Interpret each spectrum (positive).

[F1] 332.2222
80.1016 [8], 107.0861 [8], 132.0809 [18] = C9H10N+, 146.0603 [12], 147.0685 [16], 160.0757 [14], 161.0837 [56] = C10H11NO+•, 162.0912 [55] = C10H12NO+
172.0755 [16] = C11H10NO+, 178.0869 [10], 179.0943 [116] = C10H13NO2+•, 180.1020 [12], 190.0867 [14], 200.0428 [11], 226.1244 [7], 228.0364 [9]
228.1384 [16] = C15H18NO+, 240.1397 [9], 246.1482 [10], 255.0292 [11], 256.0318 [79], 296.2006 [57] = C20H26NO+, 300.0223 [12], 309.2146 [13]
314.2115 [359] = C20H28NO2+, 332.2221 [999] = C20H30NO3+ (precursor)
Result: Ion formula C20H30NO3+; adduct and structure open. Retention 3.6 min.

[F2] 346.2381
132.0810 [18] = C9H10N+, 160.0756 [41] = C10H10NO+, 161.0840 [10], 198.1284 [8], 214.1230 [11], 228.1385 [129] = C15H18NO+, 240.1388 [47], 260.1643 [20] = C16H22NO2+
296.2010 [88] = C20H26NO+, 314.2115 [355] = C20H28NO2+, 328.1898 [10], 328.2274 [42] = C21H30NO2+, 346.2379 [999] = C21H32NO3+ (precursor)
Result: Ion C21H32NO3+, likely [M+H]+ of C21H31NO3; structure open. Retention 3.6 min.
Chance of each structure for C21H31NO3 [M+H]+: COC1CC=C(C)CC2OC3NC(=O)C1=C3C2C(C)CCC=C(C)C (13%) | not listed (87%)

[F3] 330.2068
120.0814 [15] = C8H10N+, 132.0812 [8], 148.0759 [34] = C9H10NO+, 170.0966 [6], 176.0707 [114] = C10H10NO2+, 177.0786 [73] = C10H11NO2+•, 178.0863 [13] = C10H12NO2+, 190.0866 [8]
198.1284 [7], 200.0715 [8], 202.0866 [10], 210.1283 [7], 214.0867 [11] = C13H12NO2+, 216.1017 [11] = C13H14NO2+, 228.1023 [31] = C14H14NO2+, 230.1183 [21] = C14H16NO2+
237.9091 [17], 242.1178 [13] = C15H16NO2+, 243.1251 [24], 244.1333 [264] = C15H18NO2+, 246.1132 [15] = C14H16NO3+, 256.1333 [62] = C16H18NO2+, 265.9031 [6], 309.1945 [6]
312.1598 [8], 312.1959 [147] = C20H26NO2+, 330.2065 [999] = C20H28NO3+ (precursor)
Result: Ion formula C20H28NO3+; adduct and structure open. Retention 3.6 min.

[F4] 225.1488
79.0548 [50] = C6H7+, 81.0705 [99] = C6H9+, 83.0862 [103] = C6H11+, 85.0291 [58] = C4H5O2+, 95.0861 [101] = C7H11+, 97.0654 [359] = C6H9O+, 99.0446 [999] = C5H7O2+, 105.0705 [50] = C8H9+
107.0860 [432] = C8H11+, 109.0652 [339] = C7H9O+, 109.1018 [46] = C8H13+, 111.1176 [62] = C8H15+, 113.0964 [77] = C7H13O+, 119.0860 [42] = C9H11+, 121.0654 [41] = C8H9O+, 121.1018 [239] = C9H13+
121.1100 [39], 123.0807 [204] = C8H11O+, 123.1173 [300] = C9H15+, 125.0965 [123] = C8H13O+, 137.1328 [54] = C10H17+, 139.1121 [107] = C9H15O+, 141.1279 [59] = C9H17O+, 147.1169 [155] = C11H15+
149.0964 [225] = C10H13O+, 151.0754 [45] = C9H11O2+, 161.1333 [62] = C12H17+, 165.0545 [39], 165.1276 [305] = C11H17O+, 167.1068 [372] = C10H15O2+, 183.1382 [748] = C11H19O2+, 189.1275 [97] = C13H17O+
193.0504 [56], 207.1380 [217] = C13H19O2+, 211.0603 [55], 225.1484 [377] = C13H21O3+ (precursor)
Result: Ion formula C13H21O3+; adduct and structure open. Retention 3.7 min.

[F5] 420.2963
144.1021 [130] = C7H14NO2+, 236.1494 [943] = C10H22NO5+, 402.2853 [402] = C21H40NO6+, 420.2958 [999] = C21H42NO7+ (precursor)
Result: Formula only (level 4): C21H41NO7, [M+H]+. Retention 3.7 min.

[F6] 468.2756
91.0538 [44] = C7H7+, 119.0494 [37] = C8H7O+, 137.0599 [273] = C8H9O2+, 174.1267 [15], 178.0868 [33] = C10H12NO2+, 228.1738 [24], 258.1488 [91] = C16H20NO2+, 276.1595 [66] = C16H22NO3+
314.1375 [36], 314.2110 [37] = C20H28NO2+, 364.2271 [46] = C24H30NO2+, 450.2643 [708] = C28H36NO4+, 468.2750 [999] = C28H38NO5+ (precursor)
Result: Ion formula probably C28H38NO5+. Retention 3.7 min.

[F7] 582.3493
79.0551 [43] = C6H7+, 81.0705 [103] = C6H9+, 83.0861 [42] = C6H11+, 91.0546 [50] = C7H7+, 93.0705 [78] = C7H9+, 95.0859 [60] = C7H11+, 97.0651 [40], 105.0704 [47] = C8H9+
107.0859 [100] = C8H11+, 109.1015 [218] = C8H13+, 119.0858 [70] = C9H11+, 121.1017 [32], 125.0961 [31], 131.0858 [44] = C10H11+, 133.1012 [75] = C10H13+, 135.1174 [47] = C10H15+
145.1015 [66] = C11H13+, 147.1169 [50] = C11H15+, 149.0961 [34], 149.1326 [79] = C11H17+, 155.1069 [136] = C9H15O2+, 159.1169 [116] = C12H15+, 173.1175 [128] = C9H17O3+, 177.1275 [106] = C12H17O+
179.1431 [36], 189.1128 [31], 195.1375 [40], 227.1286 [53] = C12H19O4+, 229.1435 [999] = C12H21O4+, 239.1801 [41] = C18H23+, 257.1894 [81], 269.1748 [403] = C15H25O4+
275.2006 [278] = C18H27O2+, 293.2116 [32], 349.2374 [402], 367.2481 [225]
Result: Ion C27H52NO12+, likely [M+NH4]+ of C27H48O12; structure open. Retention 3.8 min.

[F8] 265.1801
79.0549 [362] = C6H7+, 81.0705 [381] = C6H9+, 83.0860 [150] = C6H11+, 91.0549 [269] = C7H7+, 93.0705 [377] = C7H9+, 95.0495 [169] = C6H7O+, 95.0861 [350] = C7H11+, 97.0654 [323] = C6H9O+
105.0704 [258] = C8H9+, 107.0494 [139] = C7H7O+, 107.0859 [808] = C8H11+, 109.0653 [186] = C7H9O+, 109.1015 [150] = C8H13+, 117.0704 [139] = C9H9+, 119.0859 [241] = C9H11+, 121.1014 [199] = C9H13+
131.0859 [287] = C10H11+, 133.1013 [320] = C10H13+, 135.0805 [288] = C9H11O+, 137.0964 [123] = C9H13O+, 143.0703 [345], 145.1012 [352] = C11H13+, 147.1174 [99] = C11H15+, 149.0965 [426] = C10H13O+
151.1118 [100] = C10H15O+, 159.1169 [179] = C12H15+, 163.1117 [178] = C11H15O+, 169.1014 [108], 187.1122 [100], 187.1481 [114], 201.1638 [369] = C15H21+, 211.1479 [157] = C16H19+
219.1743 [191] = C15H23O+, 229.1590 [469] = C16H21O+, 247.1694 [999] = C16H23O2+, 265.1799 [560] = C16H25O3+ (precursor)
Result: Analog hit: FA 18:2;O3 | [M+H-2H2O]+ | delta -28.0313 | -C2H4. That gives C16H25O3+. The link is tentative. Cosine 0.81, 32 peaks. Retention 3.8 min.

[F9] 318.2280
79.0549 [223] = C6H7+, 81.0706 [999] = C6H9+, 83.0862 [72] = C6H11+, 91.0549 [130] = C7H7+, 93.0705 [230] = C7H9+, 95.0498 [58] = C6H7O+, 95.0861 [206] = C7H11+, 97.0654 [152] = C6H9O+
99.0810 [136] = C6H11O+, 105.0703 [125] = C8H9+, 107.0860 [395] = C8H11+, 109.0653 [103] = C7H9O+, 109.1015 [80] = C8H13+, 119.0859 [101] = C9H11+, 121.1015 [336] = C9H13+, 125.0599 [105] = C7H9O2+
127.0756 [976] = C7H11O2+, 131.0857 [152] = C10H11+, 133.1013 [145] = C10H13+, 135.0806 [106] = C9H11O+, 137.0962 [67] = C9H13O+, 139.1120 [131] = C9H15O+, 143.0704 [426] = C7H11O3+, 145.0863 [566] = C7H13O3+
145.1014 [165] = C11H13+, 149.0964 [272] = C10H13O+, 159.1168 [78] = C12H15+, 161.0813 [109] = C7H13O4+, 163.1121 [88] = C11H15O+, 167.1068 [304] = C10H15O2+, 185.1176 [66] = C10H17O3+, 201.1639 [172] = C15H21+
211.1482 [75], 229.1590 [175] = C16H21O+, 247.1694 [467] = C16H23O2+, 265.1803 [173] = C16H25O3+
Result: Ion formula C16H32NO5+; adduct and structure open. Retention 3.8 min.

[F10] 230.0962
100.0221 [31] = C4H6NS+, 127.0327 [999] = C5H7N2S+, 186.1061 [475] = C8H16N3S+, 230.0960 [172] = C9H16N3O2S+ (precursor)
Result: [M+H]+, C9H15N3O2S, C[N+](C)(C)C(Cc1c[nH]c(=S)[nH]1)C(=O)[O-], Ergothioneine [level 2]. Belongs to Organic acids and derivatives / Carboxylic acids and derivatives. Retention 3.8 min.

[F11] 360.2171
81.0705 [13] = C6H9+, 93.0703 [20] = C7H9+, 107.0858 [18] = C8H11+, 109.1016 [10] = C8H13+, 130.0654 [20] = C9H8N+, 131.0733 [9], 132.0809 [15] = C9H10N+, 135.1169 [16] = C10H15+
160.0756 [8], 174.0544 [22], 175.0634 [7], 176.0709 [49] = C10H10NO2+, 182.0971 [15] = C13H12N+, 184.1122 [27] = C13H14N+, 193.0735 [157] = C10H11NO3+•, 194.0813 [59] = C10H12NO3+
196.1113 [10], 197.1198 [9], 198.1279 [12] = C14H16N+, 200.1067 [9] = C13H14NO+, 204.0657 [10] = C11H10NO3+, 214.1230 [10] = C14H16NO+, 228.1022 [10] = C14H14NO2+, 236.0923 [9] = C12H14NO4+
242.1177 [103] = C15H16NO2+, 244.0978 [8], 258.1122 [13] = C15H16NO3+, 259.1207 [30] = C15H17NO3+•, 260.1278 [24] = C15H18NO3+, 266.1902 [70] = C19H24N+, 284.2014 [31] = C19H26NO+, 310.1802 [51] = C20H24NO2+
328.1910 [231] = C20H26NO3+, 328.2270 [16], 330.2065 [41] = C20H28NO3+, 360.2169 [999] = C21H30NO4+ (precursor)
Result: Ion formula C21H30NO4+; adduct and structure open. Retention 3.8 min.

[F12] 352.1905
85.0280 [31] = C4H5O2+, 189.0784 [57] = C11H11NO2+•, 217.0738 [95] = C12H11NO3+•, 240.1011 [39], 242.0812 [166] = C14H12NO3+, 242.1178 [66] = C15H16NO2+, 254.1172 [50] = C16H16NO2+, 266.1152 [41]
268.0984 [34] = C16H14NO3+, 282.1134 [90] = C17H16NO3+, 283.1209 [50] = C17H17NO3+•, 324.1957 [413] = C21H26NO2+, 334.1780 [114], 352.1908 [999] = C22H26NO3+ (precursor)
Result: Ion formula C22H26NO3+; adduct and structure open. Retention 3.9 min.

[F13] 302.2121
81.0706 [12], 92.0626 [45] = C7H8+•, 93.0705 [25] = C7H9+, 107.0735 [34], 107.0859 [42] = C8H11+, 109.1017 [11], 119.0860 [13], 124.0767 [9]
135.1172 [33] = C10H15+, 136.0759 [20] = C8H10NO+, 137.0835 [48] = C8H11NO+•, 145.1027 [10], 146.0966 [22] = C10H12N+, 153.0782 [11], 159.1044 [11], 168.1023 [16] = C9H14NO2+
180.1018 [13], 187.1358 [31], 187.1536 [9], 193.8563 [10], 202.1229 [40] = C13H16NO+, 208.1337 [25] = C12H18NO2+, 218.1178 [131] = C13H16NO2+, 219.8982 [22]
220.1337 [78] = C13H18NO2+, 232.1331 [35] = C14H18NO2+, 233.1412 [357] = C14H19NO2+•, 234.1491 [25] = C14H20NO2+, 237.9087 [77], 246.1490 [10], 255.9188 [14], 283.8895 [9]
284.2006 [27] = C19H26NO+, 302.2116 [999] = C19H28NO2+ (precursor)
Result: Ion C19H28NO2+, likely [M+H]+ of C19H27NO2; structure open. Retention 3.9 min.

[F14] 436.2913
102.0555 [162] = C4H8NO2+, 117.0788 [310], 130.0865 [137] = C6H12NO2+, 144.1021 [45] = C7H14NO2+, 156.1386 [47] = C9H18NO+, 160.0970 [329] = C7H14NO3+, 217.1310 [165], 234.1340 [74] = C10H20NO5+
236.1493 [292] = C10H22NO5+, 272.1500 [146], 277.1522 [130], 286.1660 [28], 290.1599 [920] = C13H24NO6+, 304.1764 [88] = C14H26NO6+, 309.1429 [31], 314.1965 [45]
318.1906 [45], 328.2135 [53], 332.2068 [147] = C16H30NO6+, 342.2274 [26], 346.2234 [175] = C17H32NO6+, 356.2436 [21], 360.2380 [101] = C18H34NO6+, 368.1166 [21]
374.2555 [48] = C19H36NO6+, 389.2789 [60], 418.2814 [187] = C21H40NO7+, 436.2910 [999] = C21H42NO8+ (precursor)
Result: Ion formula probably C21H42NO8+. Retention 3.9 min.

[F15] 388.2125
174.0555 [31], 193.0737 [22], 198.1278 [22], 242.1176 [206] = C15H16NO2+, 244.0972 [40] = C14H14NO3+, 258.1121 [27], 259.1203 [161] = C15H17NO3+•, 260.1282 [310] = C15H18NO3+
266.1892 [21], 310.1797 [32], 328.1909 [999] = C20H26NO3+, 388.2121 [442] = C22H30NO5+ (precursor)
Result: Ion formula probably C22H30NO5+. Retention 3.9 min.

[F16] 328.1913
107.0861 [9] = C8H11+, 130.0653 [50] = C9H8N+, 131.0732 [28] = C9H9N+•, 132.0807 [12] = C9H10N+, 144.0815 [9] = C10H10N+, 156.0812 [13] = C11H10N+, 158.0600 [23] = C10H8NO+, 161.0834 [11]
174.0550 [52] = C10H8NO2+, 175.0631 [14] = C10H9NO2+•, 176.0707 [10] = C10H10NO2+, 182.0962 [26] = C13H12N+, 184.1123 [13] = C13H14N+, 188.0704 [9] = C11H10NO2+, 192.0660 [10] = C10H10NO3+, 193.0736 [115] = C10H11NO3+•
196.1125 [16] = C14H14N+, 198.1279 [15] = C14H16N+, 200.1073 [12] = C13H14NO+, 206.0813 [13] = C11H12NO3+, 208.1126 [11] = C15H14N+, 210.1279 [11] = C15H16N+, 228.1017 [13] = C14H14NO2+, 242.1178 [75] = C15H16NO2+
244.0973 [12] = C14H14NO3+, 258.1130 [16] = C15H16NO3+, 259.1197 [22], 260.1285 [25] = C15H18NO3+, 264.1754 [22] = C19H22N+, 266.1904 [114] = C19H24N+, 272.1291 [10] = C16H18NO3+, 282.1855 [89] = C19H24NO+
292.1710 [11] = C20H22NO+, 296.2014 [15], 310.1801 [91] = C20H24NO2+, 328.1910 [999] = C20H26NO3+ (precursor)
Result: Ion formula C20H26NO3+; adduct and structure open. Co-elutes with F15, which gives this ion as a fragment: possibly formed in the source. Retention 3.9 min.

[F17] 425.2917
97.0766 [85] = C5H9N2+, 114.1030 [999] = C5H12N3+, 266.1907 [30], 362.2592 [69] = C24H32N3+, 390.2541 [66] = C25H32N3O+, 407.2809 [138] = C25H35N4O+, 408.2655 [22], 425.2914 [279] = C25H37N4O2+ (precursor)
Result: Ion formula probably C25H37N4O2+. Retention 4.0 min.

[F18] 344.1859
81.0704 [76] = C6H9+, 130.0656 [294] = C9H8N+, 131.0732 [257] = C9H9N+•, 154.0655 [92] = C11H8N+, 156.0811 [100] = C11H10N+, 158.0600 [219] = C10H8NO+, 159.0680 [999] = C10H9NO+•, 160.0761 [133] = C10H10NO+
168.0809 [368] = C12H10N+, 177.0785 [85], 182.0966 [318] = C13H12N+, 183.1042 [433] = C13H13N+•, 191.0945 [73], 206.0963 [87], 207.1049 [120] = C15H13N+•, 208.1122 [334] = C15H14N+
210.0917 [130] = C14H12NO+, 222.1279 [677] = C16H16N+, 223.1368 [95], 236.1073 [85], 244.1347 [90] = C15H18NO2+, 250.1236 [100] = C17H16NO+, 256.1346 [75] = C16H18NO2+, 264.1754 [152] = C19H22N+
266.1544 [147] = C18H20NO+, 280.1700 [217] = C19H22NO+, 282.1858 [95] = C19H24NO+, 284.1313 [73], 284.1640 [385], 298.1793 [265], 310.1801 [408], 312.1598 [662] = C19H22NO3+
312.1965 [655], 326.1743 [143], 326.2115 [75], 344.1853 [303] = C20H26NO4+ (precursor)
Result: Ion formula C20H26NO4+; adduct and structure open. Retention 4.0 min.

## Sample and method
Organism: Stachytarpheta cayennensis
Mass spectrometer: Q Exactive
Preparation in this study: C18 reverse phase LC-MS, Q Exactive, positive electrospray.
Latitude and longitude as deposited: 21.64 N, 158.07 W
Method: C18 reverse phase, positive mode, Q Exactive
Material: plant
Extract: methanol-water (4:1)
Title: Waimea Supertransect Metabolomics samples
